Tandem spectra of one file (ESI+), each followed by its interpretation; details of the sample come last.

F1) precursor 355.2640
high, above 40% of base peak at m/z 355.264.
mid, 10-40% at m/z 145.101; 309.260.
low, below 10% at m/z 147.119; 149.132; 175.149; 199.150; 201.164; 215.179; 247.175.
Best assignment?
Composition C24H35O2+; not identified further. Retention 378 s.
Annotated peaks: m/z 145.101 C11H13+; m/z 149.132 C11H17+; m/z 175.149 C13H19+; m/z 199.150 C15H19+; m/z 201.164 C15H21+; m/z 215.179 C16H23+; m/z 309.260 C23H33+; m/z 355.264 precursor

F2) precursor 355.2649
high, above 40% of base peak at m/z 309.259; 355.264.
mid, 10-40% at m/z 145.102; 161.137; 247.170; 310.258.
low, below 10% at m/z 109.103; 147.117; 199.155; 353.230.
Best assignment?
Composition C24H35O2+; not identified further. Retention 379 s.
Annotated peaks: m/z 145.102 C11H13+; m/z 147.117 C11H15+; m/z 247.170 C16H23O2+; m/z 309.259 C23H33+; m/z 355.264 precursor

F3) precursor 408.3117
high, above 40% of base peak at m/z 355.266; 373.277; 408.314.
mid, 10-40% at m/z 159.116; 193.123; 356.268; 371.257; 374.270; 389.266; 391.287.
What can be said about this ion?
Composition C24H42NO4+; not identified further. Class: Steroids and steroid derivatives. Retention 385 s.
Annotated peaks: m/z 193.123 C12H17O2+; m/z 355.266 C24H35O2+; m/z 373.277 C24H37O3+; m/z 374.270 C23H36NO3+; m/z 391.287 C24H39O4+; m/z 408.314 precursor
Chance of each structure for C24H38O4 [M+NH4]+: 3a,7k-chenodeoxy-cholic-acid, CC(CCC(=O)O)C1CCC2C3C(=O)CC4CC(O)CCC4(C)C3CCC12C (0.26); 7alpha-hydroxy-3-oxo-5beta-cholan-24-oate, CC(CCC(=O)O)C1CCC2C3C(O)CC4CC(=O)CCC4(C)C3CCC12C (0.11); 12alpha-hydroxy-3-oxo-5beta-cholan-24-oate, CC(CCC(=O)O)C1CCC2C3CCC4CC(=O)CCC4(C)C3CC(O)C12C (0.03); none of these (0.60)

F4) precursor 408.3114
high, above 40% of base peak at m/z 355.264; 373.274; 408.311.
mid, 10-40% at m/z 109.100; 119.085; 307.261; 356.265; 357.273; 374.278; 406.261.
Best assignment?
Composition C24H42NO4+; not identified further. Class: Steroids and steroid derivatives. Retention 391 s.
Annotated peaks: m/z 119.085 C9H11+; m/z 355.264 C24H35O2+; m/z 373.274 C24H37O3+; m/z 408.311 precursor
Chance of each structure for C24H38O4 [M+NH4]+: 3a,7k-chenodeoxy-cholic-acid, CC(CCC(=O)O)C1CCC2C3C(=O)CC4CC(O)CCC4(C)C3CCC12C (0.26); 7alpha-hydroxy-3-oxo-5beta-cholan-24-oate, CC(CCC(=O)O)C1CCC2C3C(O)CC4CC(=O)CCC4(C)C3CCC12C (0.11); CC(CC(=O)O)C1CCC2C3C(=O)C(C)C4CC(O)CCC4(C)C3CCC12C (0.03); none of these (0.60)

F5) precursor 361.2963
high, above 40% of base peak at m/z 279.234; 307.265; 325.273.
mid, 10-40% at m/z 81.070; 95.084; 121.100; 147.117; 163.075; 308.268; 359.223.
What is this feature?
Ion C20H41O5+, likely [M+H]+ of C20H40O5; structure open. Class: Fatty Acyls. Retention 393 s.
Annotated peaks: m/z 81.070 C6H9+; m/z 121.100 C9H13+; m/z 147.117 C11H15+; m/z 279.234 C18H31O2+; m/z 307.265 C20H35O2+; m/z 325.273 C20H37O3+

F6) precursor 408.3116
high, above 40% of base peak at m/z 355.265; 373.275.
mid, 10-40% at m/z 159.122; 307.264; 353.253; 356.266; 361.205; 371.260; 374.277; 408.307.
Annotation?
Composition C24H42NO4+; not identified further. Class: Steroids and steroid derivatives. Retention 393 s.
Annotated peaks: m/z 307.264 C20H35O2+; m/z 355.265 C24H35O2+; m/z 373.275 C24H37O3+

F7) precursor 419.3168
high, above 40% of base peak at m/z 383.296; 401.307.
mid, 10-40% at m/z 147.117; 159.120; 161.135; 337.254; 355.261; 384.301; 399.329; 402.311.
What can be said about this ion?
Ion C26H43O4+, likely [M+H]+ of C26H42O4; structure open. Class: Steroids and steroid derivatives. Retention 394 s.
Annotated peaks: m/z 147.117 C11H15+; m/z 337.254 C24H33O+; m/z 383.296 C26H39O2+; m/z 401.307 C26H41O3+

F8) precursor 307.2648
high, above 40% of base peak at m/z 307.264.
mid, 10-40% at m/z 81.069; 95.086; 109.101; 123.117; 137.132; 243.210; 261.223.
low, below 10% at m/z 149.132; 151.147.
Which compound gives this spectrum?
Composition C20H35O2+; not identified further. May be an in-source fragment. Retention 395 s.
Annotated peaks: m/z 81.069 C6H9+; m/z 95.086 C7H11+; m/z 109.101 C8H13+; m/z 123.117 C9H15+; m/z 137.132 C10H17+; m/z 149.132 C11H17+; m/z 243.210 C18H27+; m/z 261.223 C18H29O+; m/z 307.264 precursor

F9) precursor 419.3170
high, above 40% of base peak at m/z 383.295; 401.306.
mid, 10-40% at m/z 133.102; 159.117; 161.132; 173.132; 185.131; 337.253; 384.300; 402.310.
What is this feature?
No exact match. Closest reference: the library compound, COC(=O)CCC(C)C1CCC2C3CC(=O)C4CC(O)CCC4(C)C3CCC12C ([M+H]+ 405.2999), shifted by +14.0157 (+CH2). Formula C26H42O4, [M+H]+. The scaffold is a hypothesis. Retention 395 s.
Annotated peaks: m/z 133.102 C10H13+; m/z 159.117 C12H15+; m/z 161.132 C12H17+; m/z 173.132 C13H17+; m/z 337.253 C24H33O+; m/z 401.306 C26H41O3+

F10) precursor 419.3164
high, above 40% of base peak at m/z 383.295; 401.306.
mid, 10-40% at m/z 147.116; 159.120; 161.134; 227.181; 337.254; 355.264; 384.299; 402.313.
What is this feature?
Ion C26H43O4+, likely [M+H]+ of C26H42O4; structure open. Class: Steroids and steroid derivatives. Retention 396 s.
Annotated peaks: m/z 161.134 C12H17+; m/z 227.181 C17H23+; m/z 337.254 C24H33O+; m/z 355.264 C24H35O2+; m/z 383.295 C26H39O2+; m/z 401.306 C26H41O3+; m/z 402.313 C26H42O3+•

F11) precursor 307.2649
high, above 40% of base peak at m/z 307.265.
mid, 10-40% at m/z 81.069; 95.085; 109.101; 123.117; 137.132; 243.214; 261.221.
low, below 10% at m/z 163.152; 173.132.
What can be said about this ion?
Composition C20H35O2+; not identified further. Class: Fatty Acyls. May be an in-source fragment. Retention 397 s.
Annotated peaks: m/z 81.069 C6H9+; m/z 95.085 C7H11+; m/z 109.101 C8H13+; m/z 123.117 C9H15+; m/z 137.132 C10H17+; m/z 261.221 C18H29O+; m/z 307.265 precursor

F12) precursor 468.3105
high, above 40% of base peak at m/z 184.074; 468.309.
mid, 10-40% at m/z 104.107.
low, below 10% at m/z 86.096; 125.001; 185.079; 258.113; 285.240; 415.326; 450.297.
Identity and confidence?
Level 3: LPC 14:0 | C22H46NO7P | [M+H]+. Branching and the place of the chain on the backbone are not determined. Retention 398 s.
Annotated peaks: m/z 86.096 C5H12N+; m/z 104.107 C5H14NO+; m/z 125.001 C2H6O4P+; m/z 184.074 C5H15NO4P+; m/z 450.297 C22H45NO6P+; m/z 468.309 precursor

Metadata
Organism or sample type: Mus musculus
Instrument: maXis
Study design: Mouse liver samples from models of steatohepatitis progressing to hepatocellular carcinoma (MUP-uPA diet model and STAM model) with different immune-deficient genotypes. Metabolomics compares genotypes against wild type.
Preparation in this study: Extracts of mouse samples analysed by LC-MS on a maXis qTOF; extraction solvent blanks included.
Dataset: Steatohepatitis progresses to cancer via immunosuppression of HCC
Tags: HCC, NAFLD, NASH
